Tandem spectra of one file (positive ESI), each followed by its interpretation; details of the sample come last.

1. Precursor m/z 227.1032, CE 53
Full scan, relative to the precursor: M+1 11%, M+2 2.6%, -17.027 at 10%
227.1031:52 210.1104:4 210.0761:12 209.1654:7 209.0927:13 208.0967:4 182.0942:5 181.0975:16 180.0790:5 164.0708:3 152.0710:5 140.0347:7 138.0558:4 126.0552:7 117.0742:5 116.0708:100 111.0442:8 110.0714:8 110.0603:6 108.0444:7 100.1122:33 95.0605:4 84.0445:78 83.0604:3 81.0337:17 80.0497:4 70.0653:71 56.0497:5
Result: C10H14N2O4, [M+H]+: PyroGlu-Pro or an isomer (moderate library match). O=C1CCC(C(=O)N2CCCC2C(=O)O)N1 The isomer carbidopa (CC(Cc1ccc(O)c(O)c1)(NN)C(=O)O) fits about as well. Class: Carboxylic acids and derivatives. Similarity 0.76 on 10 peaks. Observed at 8.5 min.
Peak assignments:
56.0497 C3H6N+
70.0653 C4H8N+
84.0445 C4H6NO+
110.0603 C6H8NO+
116.0708 C5H10NO2+
126.0552 C6H8NO2+
138.0558 C7H8NO2+ (loss of C3H7NO2)
164.0708 C9H10NO2+ (loss of CH5NO2)
181.0975 C9H13N2O2+ (loss of CH2O2)
209.0927 C10H13N2O3+ (loss of H2O)
210.0761 C10H12NO4+ (loss of NH3)
227.1031 C10H15N2O4+ precursor

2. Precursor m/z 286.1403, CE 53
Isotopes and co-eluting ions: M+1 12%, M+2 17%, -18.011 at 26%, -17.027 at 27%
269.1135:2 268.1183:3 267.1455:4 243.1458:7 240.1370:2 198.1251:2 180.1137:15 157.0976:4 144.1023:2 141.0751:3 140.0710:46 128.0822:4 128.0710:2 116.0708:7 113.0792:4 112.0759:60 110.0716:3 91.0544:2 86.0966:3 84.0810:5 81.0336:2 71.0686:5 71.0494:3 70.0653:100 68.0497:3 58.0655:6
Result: Likely formula C12H19N3O5 ([M+H]+, ion C12H20N3O5+). Likely class: Carboxylic acids and derivatives. Observed at 8.7 min.
Candidates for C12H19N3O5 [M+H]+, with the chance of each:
CC(=O)N1CCCC1C(=O)NC(CCC(N)=O)C(=O)O (in silico) (15%)
none of these (85%)
Peak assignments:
58.0655 C3H8N+
70.0653 C4H8N+
84.0810 C5H10N+
112.0759 C6H10NO+
116.0708 C5H10NO2+
140.0710 C7H10NO2+
180.1137 C9H14N3O+

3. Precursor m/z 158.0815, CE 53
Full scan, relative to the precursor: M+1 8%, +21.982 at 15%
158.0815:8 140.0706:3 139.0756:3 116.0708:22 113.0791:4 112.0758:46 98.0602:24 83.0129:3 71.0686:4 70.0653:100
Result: The ion is C7H12NO3+. Observed at 8.6 min.
Peak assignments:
70.0653 C4H8N+ (loss of C3H4O3)
98.0602 C5H8NO+ (loss of C2H4O2)
112.0758 C6H10NO+ (loss of CH2O2)
116.0708 C5H10NO2+ (loss of C2H2O)
158.0815 C7H12NO3+ precursor

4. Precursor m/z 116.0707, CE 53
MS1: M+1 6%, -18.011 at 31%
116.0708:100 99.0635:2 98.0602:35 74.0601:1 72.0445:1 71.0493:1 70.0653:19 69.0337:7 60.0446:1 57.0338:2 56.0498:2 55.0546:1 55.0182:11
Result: Level 3: related to the [M+H]+ ion of 5-aminolevulinic acid, NCC(=O)CCC(=O)O, with -O (-15.9949 Da). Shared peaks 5, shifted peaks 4. So [M+H]+ of C5H9NO2. Probably one oxygen fewer (a deoxy form); the site is not known. The formula is firmer than the structure. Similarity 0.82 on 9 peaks. Observed at 8.7 min.
Peak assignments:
55.0182 C3H3O+ (loss of C2H7NO)
55.0546 C4H7+ (loss of CH3NO2)
56.0498 C3H6N+ (loss of C2H4O2)
57.0338 C3H5O+ (loss of C2H5NO)
60.0446 C2H6NO+ (loss of C3H4O)
69.0337 C4H5O+ (loss of CH5NO)
70.0653 C4H8N+ (loss of CH2O2)
71.0493 C4H7O+ (loss of CH3NO)
72.0445 C3H6NO+ (loss of C2H4O)
98.0602 C5H8NO+ (loss of H2O)
116.0708 C5H10NO2+ precursor

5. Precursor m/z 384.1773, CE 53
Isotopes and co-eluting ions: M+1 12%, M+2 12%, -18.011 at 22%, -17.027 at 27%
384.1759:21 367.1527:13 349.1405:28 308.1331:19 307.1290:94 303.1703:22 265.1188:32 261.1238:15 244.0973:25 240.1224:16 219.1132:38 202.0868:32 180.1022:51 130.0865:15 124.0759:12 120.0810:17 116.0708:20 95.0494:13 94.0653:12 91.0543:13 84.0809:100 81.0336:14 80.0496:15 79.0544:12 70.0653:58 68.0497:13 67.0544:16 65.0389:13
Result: Best formula C17H25N3O7 as [M+H]+; not identified further. Observed at 8.5 min.
Peak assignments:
65.0389 C5H5+
67.0544 C5H7+
68.0497 C4H6N+
70.0653 C4H8N+
79.0544 C6H7+
80.0496 C5H6N+
81.0336 C5H5O+
84.0809 C5H10N+
91.0543 C7H7+
94.0653 C6H8N+
95.0494 C6H7O+
116.0708 C5H10NO2+
120.0810 C8H10N+
124.0759 C7H10NO+
130.0865 C6H12NO2+
180.1022 C10H14NO2+
202.0868 C12H12NO2+
219.1132 C12H15N2O2+
244.0973 C14H14NO3+
261.1238 C14H17N2O3+
265.1188 C13H17N2O4+
307.1290 C15H19N2O5+ (loss of C2H7NO2)
349.1405 C17H21N2O6+ (loss of H2O + NH3)
384.1759 C17H26N3O7+ precursor

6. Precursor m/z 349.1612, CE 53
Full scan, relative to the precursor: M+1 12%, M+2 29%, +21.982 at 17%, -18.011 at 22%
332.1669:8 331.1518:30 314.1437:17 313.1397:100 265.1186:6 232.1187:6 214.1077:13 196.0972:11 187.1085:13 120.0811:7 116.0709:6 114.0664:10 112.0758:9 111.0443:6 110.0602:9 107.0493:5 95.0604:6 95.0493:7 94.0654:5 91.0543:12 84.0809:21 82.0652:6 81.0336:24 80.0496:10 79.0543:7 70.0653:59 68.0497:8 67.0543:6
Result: Likely formula C14H24N2O8 ([M+H]+, ion C14H25N2O8+). Observed at 8.6 min.
Peak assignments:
67.0543 C5H7+
68.0497 C4H6N+
70.0653 C4H8N+
79.0543 C6H7+
80.0496 C5H6N+
81.0336 C5H5O+
82.0652 C5H8N+
84.0809 C5H10N+
91.0543 C7H7+
94.0654 C6H8N+
95.0493 C6H7O+
95.0604 C5H7N2+
107.0493 C7H7O+
110.0602 C6H8NO+
111.0443 C6H7O2+
112.0758 C6H10NO+
116.0709 C5H10NO2+
120.0811 C8H10N+
187.1085 C8H15N2O3+
196.0972 C10H14NO3+
214.1077 C10H16NO4+
232.1187 C10H18NO5+
265.1186 C13H17N2O4+ (loss of CH8O4)
313.1397 C14H21N2O6+ (loss of 2 H2O)

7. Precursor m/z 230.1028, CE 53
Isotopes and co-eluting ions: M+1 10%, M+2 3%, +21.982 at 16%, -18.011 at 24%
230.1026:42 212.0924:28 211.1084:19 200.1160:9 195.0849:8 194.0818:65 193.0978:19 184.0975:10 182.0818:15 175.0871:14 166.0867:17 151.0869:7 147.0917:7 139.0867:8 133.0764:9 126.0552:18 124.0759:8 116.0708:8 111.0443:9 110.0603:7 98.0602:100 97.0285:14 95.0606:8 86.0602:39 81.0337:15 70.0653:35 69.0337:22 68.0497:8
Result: The ion is C10H16NO5+. Observed at 8.5 min.
Candidates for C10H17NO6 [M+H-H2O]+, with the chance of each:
1-[(2,3,4,5-tetrahydroxyoxan-2-yl)methyl]pyrrolidin-2-one, O=C1CCCN1CC1(O)OCC(O)C(O)C1O (21%)
O=C1CCCN1CC1(O)OC(CO)C(O)C1O (in silico) (8%)
none of these (71%)
Peak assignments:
68.0497 C4H6N+
69.0337 C4H5O+
70.0653 C4H8N+
81.0337 C5H5O+
86.0602 C4H8NO+
97.0285 C5H5O2+
98.0602 C5H8NO+
110.0603 C6H8NO+
111.0443 C6H7O2+
116.0708 C5H10NO2+
124.0759 C7H10NO+
126.0552 C6H8NO2+
166.0867 C9H12NO2+ (loss of CH2O2 + H2O)
182.0818 C9H12NO3+ (loss of CH4O2)
184.0975 C9H14NO3+ (loss of CH2O2)
194.0818 C10H12NO3+ (loss of 2 H2O)
212.0924 C10H14NO4+ (loss of H2O)
230.1026 C10H16NO5+ precursor

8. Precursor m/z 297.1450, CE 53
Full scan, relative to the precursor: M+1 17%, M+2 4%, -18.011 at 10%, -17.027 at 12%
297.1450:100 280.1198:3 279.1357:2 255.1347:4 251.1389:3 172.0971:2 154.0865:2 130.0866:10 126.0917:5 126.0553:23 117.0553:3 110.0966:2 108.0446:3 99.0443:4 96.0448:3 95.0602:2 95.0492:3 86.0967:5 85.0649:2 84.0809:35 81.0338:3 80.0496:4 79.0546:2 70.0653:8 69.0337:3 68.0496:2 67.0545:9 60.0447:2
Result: The ion is C14H21N2O5+. Likely class: Carboxylic acids and derivatives. Observed at 8.7 min.
Peak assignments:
60.0447 C2H6NO+
67.0545 C5H7+
68.0496 C4H6N+
69.0337 C4H5O+
70.0653 C4H8N+
79.0546 C6H7+
80.0496 C5H6N+
81.0338 C5H5O+
84.0809 C5H10N+
85.0649 C5H9O+
86.0967 C5H12N+
95.0492 C6H7O+
95.0602 C5H7N2+
96.0448 C5H6NO+
99.0443 C5H7O2+
108.0446 C6H6NO+
110.0966 C7H12N+
117.0553 C5H9O3+
126.0553 C6H8NO2+
126.0917 C7H12NO+
130.0866 C6H12NO2+
154.0865 C8H12NO2+
172.0971 C8H14NO3+
251.1389 C13H19N2O3+ (loss of CH2O2)
255.1347 C12H19N2O4+ (loss of C2H2O)
297.1450 C14H21N2O5+ precursor

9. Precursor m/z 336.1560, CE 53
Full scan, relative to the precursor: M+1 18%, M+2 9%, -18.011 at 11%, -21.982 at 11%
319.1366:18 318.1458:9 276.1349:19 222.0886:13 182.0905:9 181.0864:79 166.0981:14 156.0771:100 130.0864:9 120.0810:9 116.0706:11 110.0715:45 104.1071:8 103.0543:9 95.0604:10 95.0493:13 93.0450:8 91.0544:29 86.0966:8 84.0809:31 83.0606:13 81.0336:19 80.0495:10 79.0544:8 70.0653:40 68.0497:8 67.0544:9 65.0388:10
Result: Likely formula C16H21N3O5 ([M+H]+, ion C16H22N3O5+). Observed at 8.6 min.
Peak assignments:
65.0388 C5H5+
67.0544 C5H7+
68.0497 C4H6N+
70.0653 C4H8N+
79.0544 C6H7+
80.0495 C5H6N+
81.0336 C5H5O+
83.0606 C4H7N2+
84.0809 C5H10N+
86.0966 C5H12N+
91.0544 C7H7+
93.0450 C5H5N2+
95.0493 C6H7O+
95.0604 C5H7N2+
103.0543 C8H7+
104.1071 C5H14NO+
110.0715 C5H8N3+
116.0706 C5H10NO2+
120.0810 C8H10N+
130.0864 C6H12NO2+
156.0771 C6H10N3O2+
166.0981 C8H12N3O+
181.0864 C10H13O3+
276.1349 C14H18N3O3+ (loss of C2H4O2)
318.1458 C16H20N3O4+ (loss of H2O)

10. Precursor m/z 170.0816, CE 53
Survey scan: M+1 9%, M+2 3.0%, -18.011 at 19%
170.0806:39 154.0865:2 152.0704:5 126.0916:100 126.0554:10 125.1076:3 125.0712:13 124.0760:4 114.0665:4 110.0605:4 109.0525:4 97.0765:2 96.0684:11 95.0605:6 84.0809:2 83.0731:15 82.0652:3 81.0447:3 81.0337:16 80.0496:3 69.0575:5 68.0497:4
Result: The ion is C8H12NO3+. Observed at 8.6 min.
Peak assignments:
81.0337 C5H5O+ (loss of C3H7NO2)
124.0760 C7H10NO+ (loss of CH2O2)
126.0554 C6H8NO2+ (loss of C2H4O)
126.0916 C7H12NO+ (loss of CO2)
152.0704 C8H10NO2+ (loss of H2O)
170.0806 C8H12NO3+ precursor

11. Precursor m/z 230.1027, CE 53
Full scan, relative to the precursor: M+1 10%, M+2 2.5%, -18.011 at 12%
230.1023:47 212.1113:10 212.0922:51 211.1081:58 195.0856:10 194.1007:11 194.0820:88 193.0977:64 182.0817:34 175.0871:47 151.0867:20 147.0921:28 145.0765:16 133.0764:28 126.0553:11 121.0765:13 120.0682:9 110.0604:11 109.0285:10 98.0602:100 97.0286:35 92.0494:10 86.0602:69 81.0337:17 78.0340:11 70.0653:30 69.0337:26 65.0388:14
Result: The ion is C10H16NO5+. Observed at 8.7 min.
Candidates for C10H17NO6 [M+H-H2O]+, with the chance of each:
1-[(2,3,4,5-tetrahydroxyoxan-2-yl)methyl]pyrrolidin-2-one, O=C1CCCN1CC1(O)OCC(O)C(O)C1O (21%)
O=C1CCCN1CC1(O)OC(CO)C(O)C1O (in silico) (8%)
none of these (71%)
Peak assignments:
65.0388 C5H5+
69.0337 C4H5O+
70.0653 C4H8N+
78.0340 C5H4N+
81.0337 C5H5O+
86.0602 C4H8NO+
92.0494 C6H6N+
97.0286 C5H5O2+
98.0602 C5H8NO+
109.0285 C6H5O2+
110.0604 C6H8NO+
126.0553 C6H8NO2+
182.0817 C9H12NO3+ (loss of CH4O2)
194.0820 C10H12NO3+ (loss of 2 H2O)
212.0922 C10H14NO4+ (loss of H2O)
230.1023 C10H16NO5+ precursor

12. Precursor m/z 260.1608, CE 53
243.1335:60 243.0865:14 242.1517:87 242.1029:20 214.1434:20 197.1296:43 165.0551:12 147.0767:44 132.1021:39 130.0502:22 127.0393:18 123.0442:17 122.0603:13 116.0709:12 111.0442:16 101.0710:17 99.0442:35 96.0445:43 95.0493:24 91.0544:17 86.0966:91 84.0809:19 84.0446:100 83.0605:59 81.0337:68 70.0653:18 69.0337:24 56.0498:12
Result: Likely formula C11H21N3O4 ([M+H]+, ion C11H22N3O4+). Likely class: Carboxylic acids and derivatives. Observed at 8.6 min.
Candidates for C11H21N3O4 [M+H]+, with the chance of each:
Gln-Ile, CCC(C)C(NC(=O)C(N)CCC(N)=O)C(=O)O (15%)
Gln-Leu, CC(C)CC(NC(=O)C(N)CCC(N)=O)C(=O)O (4%)
none of these (81%)
Peak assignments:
56.0498 C3H6N+
69.0337 C4H5O+
70.0653 C4H8N+
81.0337 C5H5O+
83.0605 C4H7N2+
84.0446 C4H6NO+
84.0809 C5H10N+
86.0966 C5H12N+
91.0544 C7H7+
95.0493 C6H7O+
96.0445 C5H6NO+
99.0442 C5H7O2+
101.0710 C4H9N2O+
111.0442 C6H7O2+
116.0709 C5H10NO2+
122.0603 C7H8NO+
123.0442 C7H7O2+
127.0393 C6H7O3+
130.0502 C5H8NO3+
132.1021 C6H14NO2+
147.0767 C5H11N2O3+
197.1296 C10H17N2O2+ (loss of CH5NO2)
243.1335 C11H19N2O4+ (loss of NH3)

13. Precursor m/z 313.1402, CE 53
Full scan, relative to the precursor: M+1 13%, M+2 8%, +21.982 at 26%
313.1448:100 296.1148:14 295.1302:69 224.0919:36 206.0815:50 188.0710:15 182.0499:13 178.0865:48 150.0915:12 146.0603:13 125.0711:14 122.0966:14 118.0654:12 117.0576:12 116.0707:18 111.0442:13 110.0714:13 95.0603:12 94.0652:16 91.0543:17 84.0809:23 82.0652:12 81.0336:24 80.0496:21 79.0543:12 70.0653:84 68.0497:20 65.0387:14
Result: No confident match or formula. Observed at 8.6 min.

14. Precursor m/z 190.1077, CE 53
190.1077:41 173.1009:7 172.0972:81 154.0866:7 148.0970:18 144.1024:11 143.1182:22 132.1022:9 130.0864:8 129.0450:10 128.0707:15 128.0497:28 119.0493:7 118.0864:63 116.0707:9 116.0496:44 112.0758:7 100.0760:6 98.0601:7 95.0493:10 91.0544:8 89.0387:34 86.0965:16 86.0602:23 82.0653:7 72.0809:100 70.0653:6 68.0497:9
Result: The ion is C8H16NO4+. Observed at 8.5 min.
Peak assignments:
68.0497 C4H6N+
70.0653 C4H8N+
72.0809 C4H10N+
82.0653 C5H8N+
86.0602 C4H8NO+
86.0965 C5H12N+
89.0387 C7H5+
91.0544 C7H7+ (loss of CH9NO4)
95.0493 C6H7O+ (loss of C2H9NO3)
98.0601 C5H8NO+ (loss of C3H8O3)
100.0760 C5H10NO+ (loss of C3H6O3)
112.0758 C6H10NO+ (loss of C2H6O3)
116.0707 C5H10NO2+ (loss of C3H6O2)
118.0864 C5H12NO2+ (loss of C3H4O2)
119.0493 C8H7O+ (loss of H9NO3)
128.0707 C6H10NO2+ (loss of C2H6O2)
130.0864 C6H12NO2+ (loss of C2H4O2)
132.1022 C6H14NO2+ (loss of C2H2O2)
144.1024 C7H14NO2+ (loss of CH2O2)
148.0970 C6H14NO3+ (loss of C2H2O)
154.0866 C8H12NO2+ (loss of 2 H2O)
172.0972 C8H14NO3+ (loss of H2O)
190.1077 C8H16NO4+ precursor

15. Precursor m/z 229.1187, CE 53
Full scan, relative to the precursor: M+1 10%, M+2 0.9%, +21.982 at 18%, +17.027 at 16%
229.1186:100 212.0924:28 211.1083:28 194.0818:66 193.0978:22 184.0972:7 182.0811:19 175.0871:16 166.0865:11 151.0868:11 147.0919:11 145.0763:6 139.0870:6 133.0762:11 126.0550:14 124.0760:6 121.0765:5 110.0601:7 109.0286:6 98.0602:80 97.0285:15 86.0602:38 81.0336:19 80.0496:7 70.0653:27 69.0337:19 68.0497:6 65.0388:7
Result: The ion is C10H17N2O4+. Observed at 8.5 min.
Peak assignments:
65.0388 C5H5+
68.0497 C4H6N+
69.0337 C4H5O+
70.0653 C4H8N+
80.0496 C5H6N+
81.0336 C5H5O+
86.0602 C4H8NO+
97.0285 C5H5O2+
98.0602 C5H8NO+
109.0286 C6H5O2+
110.0601 C6H8NO+
121.0765 C7H9N2+
124.0760 C7H10NO+
126.0550 C6H8NO2+
133.0762 C8H9N2+ (loss of C2H8O4)
139.0870 C7H11N2O+ (loss of C3H6O3)
145.0763 C9H9N2+ (loss of CH8O4)
147.0919 C9H11N2+ (loss of CH6O4)
151.0868 C8H11N2O+ (loss of C2H6O3)
166.0865 C9H12NO2+ (loss of CH5NO2)
175.0871 C10H11N2O+ (loss of 3 H2O)
182.0811 C9H12NO3+ (loss of CH5NO)
184.0972 C9H14NO3+ (loss of CH3NO)
193.0978 C10H13N2O2+ (loss of 2 H2O)
194.0818 C10H12NO3+ (loss of H2O + NH3)
211.1083 C10H15N2O3+ (loss of H2O)
212.0924 C10H14NO4+ (loss of NH3)
229.1186 C10H17N2O4+ precursor

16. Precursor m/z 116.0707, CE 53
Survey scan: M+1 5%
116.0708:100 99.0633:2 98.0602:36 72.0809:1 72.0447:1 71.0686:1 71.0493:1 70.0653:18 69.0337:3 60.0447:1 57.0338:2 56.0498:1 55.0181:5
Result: The ion is C5H10NO2+. Co-elutes with scan 13, which gives this ion as a fragment: possibly formed in the source. Observed at 8.5 min.
Peak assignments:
55.0181 C3H3O+ (loss of C2H7NO)
57.0338 C3H5O+ (loss of C2H5NO)
69.0337 C4H5O+ (loss of CH5NO)
70.0653 C4H8N+ (loss of CH2O2)
98.0602 C5H8NO+ (loss of H2O)
116.0708 C5H10NO2+ precursor

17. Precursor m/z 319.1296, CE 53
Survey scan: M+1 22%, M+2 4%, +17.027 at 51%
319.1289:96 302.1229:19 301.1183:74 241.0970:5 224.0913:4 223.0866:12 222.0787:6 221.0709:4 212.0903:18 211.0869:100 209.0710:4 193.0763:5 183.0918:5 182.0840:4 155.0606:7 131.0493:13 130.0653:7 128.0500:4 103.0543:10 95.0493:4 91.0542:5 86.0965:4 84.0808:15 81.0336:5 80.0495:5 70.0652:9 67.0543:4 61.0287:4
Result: Likely formula C16H18N2O5 ([M+H]+, ion C16H19N2O5+). Observed at 8.6 min.
Candidates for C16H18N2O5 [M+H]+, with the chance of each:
1-(9H-pyrido[3,4-b]indol-1-yl)pentane-1,2,3,4,5-pentol, OCC(O)C(O)C(O)C(O)c1nccc2c1[nH]c1ccccc12 (in silico) (11%)
OCc1cc2c([nH]c3ccccc32)c(C(O)C(O)C(O)CO)n1 (6%)
1-(1H-perimidin-2-yl)pentane-1,2,3,4,5-pentol, OCC(O)C(O)C(O)C(O)C1=Nc2cccc3cccc(c23)N1 (4%)
none of these (79%)
Peak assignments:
61.0287 C2H5O2+
70.0652 C4H8N+
80.0495 C5H6N+
81.0336 C5H5O+
84.0808 C5H10N+
86.0965 C5H12N+
91.0542 C7H7+
103.0543 C8H7+
130.0653 C9H8N+
131.0493 C9H7O+
155.0606 C10H7N2+
183.0918 C12H11N2+
193.0763 C13H9N2+
209.0710 C13H9N2O+
211.0869 C13H11N2O+
223.0866 C14H11N2O+ (loss of C2H8O4)
241.0970 C14H13N2O2+ (loss of C2H6O3)
301.1183 C16H17N2O4+ (loss of H2O)
319.1289 C16H19N2O5+ precursor

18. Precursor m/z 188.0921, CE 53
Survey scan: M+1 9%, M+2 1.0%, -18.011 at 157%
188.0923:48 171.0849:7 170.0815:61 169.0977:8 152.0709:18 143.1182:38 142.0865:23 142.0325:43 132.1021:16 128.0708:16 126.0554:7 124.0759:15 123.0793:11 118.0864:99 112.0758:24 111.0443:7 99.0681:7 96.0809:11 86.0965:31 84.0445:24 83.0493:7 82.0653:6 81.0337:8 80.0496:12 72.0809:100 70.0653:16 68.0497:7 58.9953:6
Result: The ion is C8H14NO4+. Observed at 8.6 min.
Peak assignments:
68.0497 C4H6N+
70.0653 C4H8N+
72.0809 C4H10N+
80.0496 C5H6N+
81.0337 C5H5O+
82.0653 C5H8N+
83.0493 C5H7O+
84.0445 C4H6NO+
86.0965 C5H12N+
96.0809 C6H10N+ (loss of C2H4O4)
111.0443 C6H7O2+ (loss of C2H7NO2)
112.0758 C6H10NO+ (loss of C2H4O3)
118.0864 C5H12NO2+ (loss of C3H2O2)
124.0759 C7H10NO+ (loss of CH2O2 + H2O)
126.0554 C6H8NO2+ (loss of C2H6O2)
128.0708 C6H10NO2+ (loss of C2H4O2)
132.1021 C6H14NO2+ (loss of C2O2)
142.0865 C7H12NO2+ (loss of CH2O2)
152.0709 C8H10NO2+ (loss of 2 H2O)
170.0815 C8H12NO3+ (loss of H2O)
188.0923 C8H14NO4+ precursor

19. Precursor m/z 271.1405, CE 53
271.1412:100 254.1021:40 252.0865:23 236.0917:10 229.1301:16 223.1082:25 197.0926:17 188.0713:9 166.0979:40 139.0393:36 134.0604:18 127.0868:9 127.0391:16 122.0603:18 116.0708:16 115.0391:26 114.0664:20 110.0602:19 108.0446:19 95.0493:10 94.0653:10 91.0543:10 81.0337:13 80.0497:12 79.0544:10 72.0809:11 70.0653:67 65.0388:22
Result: Likely formula C11H18N4O4 ([M+H]+, ion C11H19N4O4+). Likely class: Carboxylic acids and derivatives. Observed at 8.6 min.
Candidates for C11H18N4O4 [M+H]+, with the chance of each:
CC(=O)NC(CCCN=C1NC(=O)C(C)N1)C(=O)O (in silico) (15%)
none of these (85%)
Peak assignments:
65.0388 C5H5+
70.0653 C4H8N+
72.0809 C4H10N+
79.0544 C6H7+
80.0497 C5H6N+
81.0337 C5H5O+
91.0543 C7H7+
94.0653 C6H8N+
95.0493 C6H7O+
108.0446 C6H6NO+
110.0602 C6H8NO+
114.0664 C4H8N3O+
115.0391 C5H7O3+
116.0708 C5H10NO2+
122.0603 C7H8NO+
127.0391 C6H7O3+
127.0868 C6H11N2O+
134.0604 C8H8NO+
139.0393 C7H7O3+
166.0979 C8H12N3O+
197.0926 C9H13N2O3+ (loss of C2H6N2O)
229.1301 C9H17N4O3+ (loss of C2H2O)
271.1412 C11H19N4O4+ precursor

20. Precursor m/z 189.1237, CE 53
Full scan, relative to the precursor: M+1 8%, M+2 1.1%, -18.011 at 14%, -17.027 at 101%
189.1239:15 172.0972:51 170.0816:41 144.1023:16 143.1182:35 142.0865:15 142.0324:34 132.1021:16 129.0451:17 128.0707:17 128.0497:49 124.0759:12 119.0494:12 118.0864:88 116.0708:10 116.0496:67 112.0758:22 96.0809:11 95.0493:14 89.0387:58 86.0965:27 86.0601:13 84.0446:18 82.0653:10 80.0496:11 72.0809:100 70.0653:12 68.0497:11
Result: The ion is C8H17N2O3+. Observed at 8.6 min.
Peak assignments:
68.0497 C4H6N+
70.0653 C4H8N+
72.0809 C4H10N+
80.0496 C5H6N+
82.0653 C5H8N+
84.0446 C4H6NO+
86.0601 C4H8NO+
86.0965 C5H12N+
89.0387 C7H5+
95.0493 C6H7O+ (loss of C2H10N2O2)
96.0809 C6H10N+ (loss of C2H7NO3)
112.0758 C6H10NO+ (loss of C2H7NO2)
116.0708 C5H10NO2+ (loss of C3H7NO)
118.0864 C5H12NO2+ (loss of C3H5NO)
124.0759 C7H10NO+ (loss of CH7NO2)
128.0707 C6H10NO2+ (loss of C2H7NO)
132.1021 C6H14NO2+ (loss of C2H3NO)
142.0865 C7H12NO2+ (loss of CH5NO)
143.1182 C7H15N2O+ (loss of CH2O2)
144.1023 C7H14NO2+ (loss of CH3NO)
172.0972 C8H14NO3+ (loss of NH3)
189.1239 C8H17N2O3+ precursor

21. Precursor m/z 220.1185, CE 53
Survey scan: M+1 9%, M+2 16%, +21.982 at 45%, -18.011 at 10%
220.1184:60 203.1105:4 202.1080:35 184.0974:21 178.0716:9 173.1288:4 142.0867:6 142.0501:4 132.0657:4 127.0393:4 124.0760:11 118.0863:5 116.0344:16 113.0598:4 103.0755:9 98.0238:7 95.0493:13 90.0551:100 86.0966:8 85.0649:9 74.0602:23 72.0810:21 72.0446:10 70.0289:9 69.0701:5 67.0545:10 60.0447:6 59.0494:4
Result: C9H17NO5, [M+H]+: pantothenic acid or an isomer (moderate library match). CC(C)(CO)C(O)C(=O)NCCC(=O)O. Class: Organooxygen compounds. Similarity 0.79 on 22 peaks. Observed at 8.7 min.
Peak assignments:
59.0494 C3H7O+
67.0545 C5H7+
69.0701 C5H9+
70.0289 C3H4NO+
72.0446 C3H6NO+
85.0649 C5H9O+
86.0966 C5H12N+
90.0551 C3H8NO2+
95.0493 C6H7O+
98.0238 C4H4NO2+
103.0755 C5H11O2+
113.0598 C6H9O2+
116.0344 C4H6NO3+
124.0760 C7H10NO+ (loss of C2H8O4)
142.0867 C7H12NO2+ (loss of C2H6O3)
184.0974 C9H14NO3+ (loss of 2 H2O)
202.1080 C9H16NO4+ (loss of H2O)
220.1184 C9H18NO5+ precursor

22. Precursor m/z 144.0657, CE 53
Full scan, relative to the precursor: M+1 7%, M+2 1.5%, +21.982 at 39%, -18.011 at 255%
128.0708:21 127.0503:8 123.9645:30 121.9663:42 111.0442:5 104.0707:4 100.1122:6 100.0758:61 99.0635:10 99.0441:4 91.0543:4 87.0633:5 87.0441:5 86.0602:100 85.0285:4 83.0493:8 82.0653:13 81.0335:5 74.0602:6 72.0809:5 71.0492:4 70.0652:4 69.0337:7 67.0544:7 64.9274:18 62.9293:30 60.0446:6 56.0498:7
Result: The ion is C6H10NO3+. Possibly formed in the source. Observed at 8.6 min.
Peak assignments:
56.0498 C3H6N+ (loss of C3H4O3)
60.0446 C2H6NO+ (loss of C4H4O2)
67.0544 C5H7+ (loss of CH3NO3)
69.0337 C4H5O+ (loss of C2H5NO2)
72.0809 C4H10N+ (loss of C2O3)
74.0602 C3H8NO+ (loss of C3H2O2)
81.0335 C5H5O+ (loss of CH5NO2)
82.0653 C5H8N+ (loss of CH2O3)
83.0493 C5H7O+ (loss of CH3NO2)
85.0285 C4H5O2+ (loss of C2H5NO)
86.0602 C4H8NO+ (loss of C2H2O2)
87.0441 C4H7O2+ (loss of C2H3NO)
99.0441 C5H7O2+ (loss of CH3NO)
100.0758 C5H10NO+ (loss of CO2)

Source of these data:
Species named by the depositors: Mus musculus
Acquired on: Thermo Q Exactive Orbitrap
Run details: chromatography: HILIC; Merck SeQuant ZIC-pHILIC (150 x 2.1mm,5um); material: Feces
Project: Human to mouse microbiota transfer model demonstrates disease-modifying effects of the short-chain fatty acid biotherapy modified microbiota
